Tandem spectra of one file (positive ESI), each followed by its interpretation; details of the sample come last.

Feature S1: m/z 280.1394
strong (>30%): 216.1235 [C10H18NO4+ (loss of CH2O2 + H2O)] 244.1180 [C11H18NO5+ (loss of 2 H2O)]
medium (5-30%): 84.0807 [C5H10N+ (loss of C6H12O7)] 114.0917 [C6H12NO+ (loss of C5H10O6)] 128.0714 130.0864 [C6H12NO2+ (loss of C5H10O5)] 143.0574 152.0565 154.0870 [C8H12NO2+ (loss of C3H10O5)] 161.0676 198.1126 [C10H16NO3+ (loss of CH6O4)] 217.1271 242.1024 262.1291 [C11H20NO6+ (loss of H2O)]
What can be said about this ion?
Level 3: related to the [M+H]+ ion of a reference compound, CC(C)(C)C(N)C(=O)OCC(=O)C(O)C(O)C(O)CO, with -CH2 (-14.0157 Da). 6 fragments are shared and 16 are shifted. Ion C11H22NO7+, neutral C11H21NO7. The link is tentative. It comes off at 0.3 min.

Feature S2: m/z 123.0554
strong (>30%): 80.0500 [C5H6N+ (loss of HNCO)] 96.0446 [C5H6NO+ (loss of HCN)] 123.0558 [C6H7N2O+ (precursor)]
medium (5-30%): 78.0339 [C5H4N+ (loss of CH3NO)]
weak (<5%): 96.0101 105.0412 106.0299
Identity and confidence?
[M+H]+ of C6H6N2O: Nicotinamide, NC(=O)c1cccnc1. Class: Pyridines and derivatives. It comes off at 0.3 min.
Ranked candidates for C6H6N2O [M+H]+: Nicotinamide, NC(=O)c1cccnc1 0.90; other 0.10

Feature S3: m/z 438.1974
strong (>30%): 86.0967 [C5H12N+] 132.1022 [C6H14NO2+] 145.0496 [C6H9O4+]
medium (5-30%): 127.0396 [C6H7O3+] 133.1051 161.0667 210.1099 212.1257 230.1399 [C11H20NO4+] 258.1334 [C12H20NO5+ (loss of C6H12O6)] 276.1433 [C12H22NO6+ (loss of C6H10O5)]
weak (<5%): 85.0283 [C4H5O2+] 146.0540 216.1237 [C10H18NO4+]
What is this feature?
Ion formula C18H32NO11+; adduct and structure open. It comes off at 0.4 min.

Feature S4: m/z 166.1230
strong (>30%): 103.0544 [C8H7+ (loss of C2H9NO)] 105.0447 121.0649 [C8H9O+ (loss of C2H7N)]
medium (5-30%): 77.0398 91.0541 [C7H7+ (loss of C3H9NO)] 93.0703 [C7H9+ (loss of C3H7NO)] 95.0491 [C6H7O+ (loss of C4H9N)] 104.0579 120.0809 [C8H10N+ (loss of C2H6O)] 122.0687
weak (<5%): 92.0601 119.0452 149.0461 164.0734
Which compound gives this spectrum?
Ion formula C10H16NO+; adduct and structure open. It comes off at 0.4 min.

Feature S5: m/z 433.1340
strong (>30%): 127.0392 [C6H7O3+]
medium (5-30%): 137.0600 [C8H9O2+] 151.0391 [C8H7O3+] 153.0564 165.0551 [C9H9O3+] 166.0847 169.0541 179.0719 193.0499 [C10H9O4+] 207.0656 [C11H11O4+] 225.0759 [C11H13O5+] 235.0613 [C12H11O5+ (loss of C6H14O7)] 253.0746 271.0782
Which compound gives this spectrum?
Ion formula C18H25O12+; adduct and structure open. It comes off at 0.5 min.

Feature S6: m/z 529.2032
strong (>30%): 188.0694 229.0966 [C13H13N2O2+] 276.1244 [C15H18NO4+] 332.1135 [C17H18NO6+ (loss of C6H15NO6)] 349.1397 [C17H21N2O6+ (loss of C6H12O6)]
medium (5-30%): 130.0663 144.0794 156.0815 [C11H10N+] 230.1002 258.1141 [C18H14N2+•] 303.1360 331.1308 [C17H19N2O5+ (loss of C6H14O7)] 350.1422 511.1927 [C23H31N2O11+ (loss of H2O)]
Annotation?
C23H33N2O12+; most likely C23H32N2O12 as [M+H]+. No structure assigned. It comes off at 0.8 min.

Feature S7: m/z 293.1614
strong (>30%): 147.0442 [C9H7O2+ (loss of C5H14N4O)]
medium (5-30%): 119.0498 [C8H7O+ (loss of C6H14N4O2)] 148.0488
weak (<5%): 91.0547 123.0455 127.0954 129.1134 139.0394 [C7H7O3+ (loss of C7H14N4)] 147.1237 204.1018 216.1012 255.1268 275.1522 293.1632 [C14H21N4O3+ (precursor)]
Annotation?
C14H21N4O3+; most likely C14H20N4O3 as [M+H]+. No structure assigned. Class: Cinnamic acids and derivatives. It comes off at 1.5 min.
Ranked candidates for C14H20N4O3 [M+H]+: N=C(N)NCC(O)CCNC(=O)C=Cc1ccc(O)cc1 0.23; NC(N)=NCCC(O)CNC(=O)C=Cc1ccc(O)cc1 0.04; other 0.73

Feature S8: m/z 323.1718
strong (>30%): 145.0287 [C9H5O2+ (loss of C6H18N4O2)] 177.0547 [C10H9O3+ (loss of C5H14N4O)]
medium (5-30%): 117.0334 [C8H5O+] 147.1225 149.0600 [C9H9O2+ (loss of C6H14N4O2)] 178.0589 323.1702 [C15H23N4O4+ (precursor)]
weak (<5%): 112.0857 129.1132 130.0980 [C5H12N3O+ (loss of C10H11NO3)] 146.0325 234.1170 246.1138 305.1547
What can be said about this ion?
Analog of Feruloyl agmatine (COc1cc(C=CC(=O)NCCCCN=C(N)N)ccc1O); mass difference +15.9949, +O. (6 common, 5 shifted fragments) Likely C15H22N4O4, observed as [M+H]+. Probably an extra oxygen (hydroxylated or oxidized form); the site is not known. The scaffold is a hypothesis. It comes off at 2.6 min.

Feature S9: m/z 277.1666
strong (>30%): 147.0439 [C9H7O2+ (loss of C5H14N4)]
medium (5-30%): 92.0507 108.0446 119.0492 [C8H7O+ (loss of C6H14N4O)] 124.0873 148.0480 156.0115 204.0441
weak (<5%): 110.0587 114.1029 [C5H12N3+ (loss of C9H9NO2)] 186.0345 213.1114 218.1163 277.1685 [C14H21N4O2+ (precursor)]
What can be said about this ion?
[M+H]+ of C14H20N4O2. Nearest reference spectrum Coumaroyl agmatine, NC(N)=NCCCCNC(=O)C=Cc1ccc(O)cc1; the fit is partial, so an isomer is as likely. Compound class: Phenylpropanoids and polyketides > Cinnamic acids and derivatives. It comes off at 2.9 min.

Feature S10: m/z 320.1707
strong (>30%): 103.0396 [C4H7O3+] 131.0696 [C6H11O3+ (loss of C8H15NO4)] 144.1017 [C7H14NO2+ (loss of C7H12O5)]
medium (5-30%): 85.0281 [C4H5O2+] 88.0392 [C3H6NO2+] 98.0979 104.0415 274.1689
weak (<5%): 113.0614 132.0670
Which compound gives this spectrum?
C14H26NO7+; most likely C14H25NO7 as [M+H]+. No structure assigned. It comes off at 3.0 min.

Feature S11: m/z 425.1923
strong (>30%): 264.1227 [C14H18NO4+ (loss of C6H11NO4)] 341.1498 [C19H21N2O4+ (loss of CH8O4)] 389.1707 [C20H25N2O6+ (loss of 2 H2O)]
medium (5-30%): 116.0707 [C5H10NO2+] 120.0805 [C8H10N+] 149.0130 198.0903 [C13H12NO+] 210.0899 246.1116 [C14H16NO3+ (loss of C6H13NO5)] 263.1412 265.1264 371.1581 390.1706 407.1791 [C20H27N2O7+ (loss of H2O)]
Which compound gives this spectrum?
C20H29N2O8+; most likely C20H28N2O8 as [M+H]+. No structure assigned. Class: Carboxylic acids and derivatives. It comes off at 3.1 min.
Ranked candidates for C20H28N2O8 [M+H]+: O=C(CNC(Cc1ccccc1)C(=O)N1CCCC1C(=O)O)C(O)C(O)C(O)CO (in silico) 0.19; O=C(O)C1CCCN1C(=O)C(Cc1ccccc1)NCC1(O)OC(CO)C(O)C1O (in silico) 0.04; other 0.77

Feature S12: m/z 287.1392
strong (>30%): 208.0998 [C14H12N2+•] 209.1060 251.1177 [C16H15N2O+ (loss of 2 H2O)] 269.1281 [C16H17N2O2+ (loss of H2O)]
medium (5-30%): 147.0439 [C9H7O2+ (loss of C7H12N2O)] 182.0845 [C12H10N2+•] 183.0903 193.0742 195.0925 [C13H11N2+ (loss of C3H8O3)] 206.0827 [C14H10N2+•] 207.0934 223.1229 [C15H15N2+ (loss of CH2O2 + H2O)] 233.1061 [C16H13N2+ (loss of 3 H2O)] 270.1329
What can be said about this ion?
C16H19N2O3+; most likely C16H18N2O3 as [M+H]+. No structure assigned. Class: Harmala alkaloids. It comes off at 3.2 min.
Ranked candidates for C16H18N2O3 [M+H]+: 5-(9H-pyrido[3,4-b]indol-1-yl)pentane-1,2,5-triol, OCC(O)CCC(O)c1nccc2c1[nH]c1ccccc12 (in silico) 0.07; CC(C(O)CO)C(O)c1nccc2c1[nH]c1ccccc12 (in silico) 0.05; OCC(O)C(O)CCc1nccc2c1[nH]c1ccccc12 (in silico) 0.03; other 0.85

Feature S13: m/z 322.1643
strong (>30%): 177.0550 [C10H9O3+ (loss of C7H15NO2)]
medium (5-30%): 145.0285 [C9H5O2+ (loss of C8H19NO3)] 147.1236 178.0571 248.1266
What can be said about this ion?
Ion formula C17H24NO5+; adduct and structure open. It comes off at 3.4 min.

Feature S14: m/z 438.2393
strong (>30%): 147.0436 [C9H7O2+] 204.1031 [C12H14NO2+] 292.2017 [C16H26N3O2+ (loss of C9H6O2)]
medium (5-30%): 119.0474 148.0475 177.0570 205.1059 218.1175 [C13H16NO2+] 275.1792 [C21H23+ (loss of C4H9N3O4)] 293.2043 421.2119 [C25H29N2O4+ (loss of NH3)] 422.2112 436.2209 438.2422 [C25H32N3O4+ (precursor)]
Annotation?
Ion formula C25H32N3O4+; adduct and structure open. It comes off at 3.9 min.

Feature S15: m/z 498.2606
strong (>30%): 177.0546 [C10H9O3+] 234.1123 [C13H16NO3+] 322.2155 [C22H28NO+ (loss of C5H8N2O5)]
medium (5-30%): 145.0298 146.1686 178.0586 235.1136 251.1413 305.1888 321.1359 323.2186 481.2331 [C27H33N2O6+ (loss of NH3)] 482.2299 [C26H32N3O6+ (loss of CH4)] 498.2600 [C27H36N3O6+ (precursor)]
What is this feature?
Ion formula C27H36N3O6+; adduct and structure open. Class: Phenols. It comes off at 3.9 min.

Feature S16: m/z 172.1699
strong (>30%): 114.0917 [C6H12NO+ (loss of C4H10)]
medium (5-30%): 83.0502 112.1115 [C7H14N+ (loss of C3H8O)] 115.0938 130.1226 [C7H16NO+ (loss of C3H6)] 172.1699 [C10H22NO+ (precursor)]
weak (<5%): 129.1149
Annotation?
C10H22NO+; most likely C10H21NO as [M+H]+. No structure assigned. It comes off at 4.9 min.
Ranked candidates for C10H21NO [M+H]+: WS-23, CNC(=O)C(C)(C(C)C)C(C)C 0.44; other 0.56

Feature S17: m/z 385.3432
strong (>30%): 72.0821 332.2950 [C22H38NO+ (loss of 2 H2O + NH3)] 350.3061 [C22H40NO2+ (loss of H2O + NH3)] 367.3324 [C22H43N2O2+ (loss of H2O)] 368.3182 385.3431 [C22H45N2O3+ (precursor)]
medium (5-30%): 93.0701 [C7H9+] 109.1013 [C8H13+] 135.1190 226.1818 243.2075 [C13H27N2O2+ (loss of C9H18O)] 349.3224 [C22H41N2O+ (loss of 2 H2O)] 351.3095 369.3198
Which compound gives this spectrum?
C22H45N2O3+; most likely C22H44N2O3 as [M+H]+. No structure assigned. It comes off at 5.3 min.

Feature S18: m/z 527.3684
strong (>30%): 425.3161 [C27H41N2O2+ (loss of CH10O5)] 426.3202
medium (5-30%): 150.0916 [C9H12NO+] 175.1484 [C13H19+] 330.2793 [C22H36NO+ (loss of C6H15NO6)] 427.3260 437.3165 [C28H41N2O2+ (loss of H10O5)] 455.3271 [C28H43N2O3+ (loss of H8O4)] 456.3292 473.3368 [C28H45N2O4+ (loss of 3 H2O)] 491.3470 [C28H47N2O5+ (loss of 2 H2O)] 509.3573 [C28H49N2O6+ (loss of H2O)]
weak (<5%): 259.2047 [C18H27O+] 510.3604
Identity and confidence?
C28H51N2O7+; most likely C28H50N2O7 as [M+H]+. No structure assigned. It comes off at 5.6 min.

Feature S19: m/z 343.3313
strong (>30%): 240.2337 308.2958 [C20H38NO+ (loss of H2O + NH3)] 325.3206 [C20H41N2O+ (loss of H2O)]
medium (5-30%): 72.0816 [C4H10N+] 121.1008 [C9H13+] 135.1165 [C10H15+] 241.2365 309.2981 326.3141 330.2806
weak (<5%): 105.0696 [C8H9+] 149.1349 237.2197 343.3281 [C20H43N2O2+ (precursor)]
Which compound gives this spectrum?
C20H43N2O2+; most likely C20H42N2O2 as [M+H]+. No structure assigned. Class: Fatty Acyls. It comes off at 5.7 min.
Ranked candidates for C20H42N2O2 [M+H]+: CCCCCCCC(O)CCCCCCCC(=O)NCCCCN (in silico) 0.04; CCCCCCCCC(O)CCCCCCC(=O)NCCCCN (in silico) 0.03; CCCCCCCCCC(O)CCCCCC(=O)NCCCCN (in silico) 0.03; NCCCCNC(=O)CCCCCCCCCCCCCCCO (in silico) 0.03; other 0.87

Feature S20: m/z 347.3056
strong (>30%): 330.2794 [C22H36NO+ (loss of NH3)]
medium (5-30%): 72.0811 [C4H10N+] 91.0542 [C7H7+] 105.0697 [C8H9+] 119.0853 [C9H11+] 131.0856 [C10H11+] 133.1008 [C10H13+] 147.1176 [C11H15+] 161.1326 [C12H17+ (loss of C10H22N2O)] 171.1169 [C13H15+ (loss of C9H24N2O)] 175.1484 [C13H19+ (loss of C9H20N2O)] 217.1943 [C16H25+ (loss of C6H14N2O)] 331.2831 347.3055 [C22H39N2O+ (precursor)]
Which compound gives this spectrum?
Ion formula C22H39N2O+; adduct and structure open. It comes off at 5.7 min.

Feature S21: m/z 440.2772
strong (>30%): 184.0735 [C5H15NO4P+]
medium (5-30%): 86.0971 [C5H12N+] 104.1068 [C5H14NO+] 125.0001 [C2H6O4P+] 185.0777 257.2113 [C15H29O3+ (loss of C5H14NO4P)] 422.2677 [C20H41NO6P+ (loss of H2O)] 440.2767 [C20H43NO7P+ (precursor)]
weak (<5%): 105.1103 149.0239 183.1714 258.1086
Annotation?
Fragments are those of a lysophosphatidylcholine. Mass fits LPC 12:0, C20H42NO7P, as [M+H]+. It comes off at 5.8 min.

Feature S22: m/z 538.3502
strong (>30%): 184.0731 [C5H15NO4P+] 538.3483 [C26H53NO8P+ (precursor)]
medium (5-30%): 104.1067 [C5H14NO+] 185.0766 520.3412 [C26H51NO7P+ (loss of H2O)]
weak (<5%): 86.0952 105.1093 124.9991 159.1178 258.1109 337.2715 518.3172 519.3286 535.3135
What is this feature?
C26H53NO8P+; most likely C26H52NO8P as [M+H]+. No structure assigned. Class: Glycerophospholipids. It comes off at 5.9 min.

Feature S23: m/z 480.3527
strong (>30%): 206.1023 [C8H16NO5+] 444.3312 [C24H46NO6+ (loss of 2 H2O)] 462.3425 [C24H48NO7+ (loss of H2O)]
medium (5-30%): 188.0895 204.0858 [C8H14NO5+] 207.1051 282.2776 [C18H36NO+ (loss of C6H14O7)] 300.2885 [C18H38NO2+ (loss of C6H12O6)] 324.2892 342.3011 [C20H40NO3+ (loss of C4H10O5)] 426.3220 [C24H44NO5+ (loss of 3 H2O)] 445.3354 463.3461 480.3519 [C24H50NO8+ (precursor)]
Which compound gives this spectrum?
C24H50NO8+; most likely C24H49NO8 as [M+H]+. No structure assigned. It comes off at 6.3 min.

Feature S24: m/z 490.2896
strong (>30%): 104.1070 [C5H14NO+] 431.2162 [C19H37NaO7P+ (loss of C3H9N)]
medium (5-30%): 146.9815 [C2H5NaO4P+] 285.2425 [C17H33O3+] 286.2464 432.2200 450.2975 490.2896
weak (<5%): 86.0964 [C5H12N+] 105.1098 184.0734 387.1889 [C17H33NaO6P+ (loss of C5H13NO)] 433.2234 487.7844
Identity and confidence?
Level 3: C22H46NO7P | [M+Na]+ | LPC 14:0 or isomer. Class: lysophosphatidylcholine. It comes off at 6.4 min.

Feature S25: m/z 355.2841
strong (>30%): 81.0704 [C6H9+] 95.0854 [C7H11+] 107.0854 [C8H11+] 109.1005 [C8H13+] 121.1020 [C9H13+] 133.1013 [C10H13+] 135.1175 [C10H15+] 147.1160 [C11H15+] 161.1334 [C12H17+ (loss of C9H22O4)] 245.2252 [C18H29+ (loss of C3H10O4)] 263.2360 [C18H31O+ (loss of C3H8O3)]
medium (5-30%): 123.1162 [C9H15+] 137.1335 [C10H17+] 149.0111
What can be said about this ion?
Ion formula C21H39O4+; adduct and structure open. May be an in-source fragment. It comes off at 6.7 min.

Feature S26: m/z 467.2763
strong (>30%): 155.0100 [C3H8O5P+] 313.2736 [C19H37O3+ (loss of C3H7O5P)]
medium (5-30%): 98.9846 [H4O4P+] 156.0131 239.2375 [C16H31O+] 314.2763
weak (<5%): 81.0714 95.0855 [C7H11+] 109.1009 136.9977 184.0711 229.0465 257.2495 449.2689 [C22H42O7P+ (loss of H2O)]
Best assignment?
Ion formula C22H44O8P+; adduct and structure open. Class: Glycerophospholipids. It comes off at 7.1 min.

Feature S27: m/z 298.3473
strong (>30%): 298.3470 [C20H44N+ (precursor)]
medium (5-30%): 158.1893 186.2223 [C12H28N+ (loss of C8H16)]
weak (<5%): 283.2657
Annotation?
Ion formula C20H44N+; adduct and structure open. Class: Organonitrogen compounds. It comes off at 7.4 min.

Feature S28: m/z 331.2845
strong (>30%): 119.0857 [C9H11+]
medium (5-30%): 91.0541 [C7H7+] 95.0845 105.0315 109.1019 [C8H13+] 120.0902 149.0603 212.2378 313.2719
weak (<5%): 85.1018 117.0711 214.2501 257.2483 282.3229
What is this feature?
C19H39O4+; most likely C19H38O4 as [M+H]+. No structure assigned. It comes off at 7.5 min.
Ranked candidates for C19H38O4 [M+H]+: methyl 9,10-dihydroxyoctadecanoate, CCCCCCCCC(O)C(O)CCCCCCCC(=O)OC 0.10; other 0.90

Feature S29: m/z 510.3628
strong (>30%): 156.0357 239.2369 [C16H31O+] 275.1503 [C13H23O6+] 401.2915 [C22H41O6+ (loss of C3H11NO3)]
medium (5-30%): 95.0854 [C7H11+] 109.1017 [C8H13+] 240.2409 257.2470 [C16H33O2+] 266.1466 284.1554 293.0540 311.0643 313.2736 [C19H37O3+ (loss of C6H15NO6)] 383.2801 [C22H39O5+ (loss of C3H13NO4)]
What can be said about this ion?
C25H52NO9+; most likely C25H48O9 as [M+NH4]+. No structure assigned. It comes off at 7.5 min.
Ranked candidates for C25H48O9 [M+NH4]+: CCCCCCCCCCCCCCCC(=O)OCC1OC(OCC(O)CO)C(O)C(O)C1O 0.26; CCCCCCCCCCCCCCCC(=O)OCC1OC(OC(CO)CO)C(O)C(O)C1O (in silico) 0.05; other 0.69

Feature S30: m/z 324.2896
strong (>30%): 81.0701 [C6H9+] 95.0850 [C7H11+] 109.1010 [C8H13+] 306.2791 [C20H36NO+ (loss of H2O)]
medium (5-30%): 62.0625 67.0547 [C5H7+] 91.0541 [C7H7+] 93.0696 [C7H9+] 107.0857 [C8H11+] 119.0848 [C9H11+] 123.1176 [C9H15+] 133.1018 [C10H13+ (loss of C10H25NO2)] 147.1170 [C11H15+ (loss of C9H23NO2)] 307.2658
Which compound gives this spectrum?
Ion formula C20H38NO2+; adduct and structure open. It comes off at 7.7 min.

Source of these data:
Source given for the study: food metagenome
MS platform: maXis
Sample: material: food; extract: ethanol-water; method: C18 reverse phase, positive ESI, maXis Impact HD
Data set: GFOP - Food - Plate1-26;28
MassIVE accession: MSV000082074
